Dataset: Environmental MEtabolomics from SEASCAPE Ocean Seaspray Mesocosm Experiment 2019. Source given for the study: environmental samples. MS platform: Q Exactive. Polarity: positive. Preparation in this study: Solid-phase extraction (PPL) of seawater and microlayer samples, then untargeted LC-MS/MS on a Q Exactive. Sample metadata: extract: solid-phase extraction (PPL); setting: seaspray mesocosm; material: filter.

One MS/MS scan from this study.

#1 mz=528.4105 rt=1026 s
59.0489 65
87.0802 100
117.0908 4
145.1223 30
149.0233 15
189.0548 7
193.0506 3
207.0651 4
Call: C26H58NO9+; most likely C26H54O9 as [M+NH4]+. No structure assigned. Confidence 0.98.
Ranked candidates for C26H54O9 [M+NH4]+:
- CCOCC(C)OCC(C)OCC(C)OCC(C)OCC(C)OCC(C)OCC(C)OCC(C)O: 0.36
- CCOC(C)COC(C)COC(C)COC(C)COC(C)COC(C)COC(C)COC(C)CO: 0.14
- something else: 0.50
Fragment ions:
- 59.0489 = C3H7O+
- 87.0802 = C5H11O+
- 145.1223 = C8H17O2+
- 149.0233 = C8H5O3+
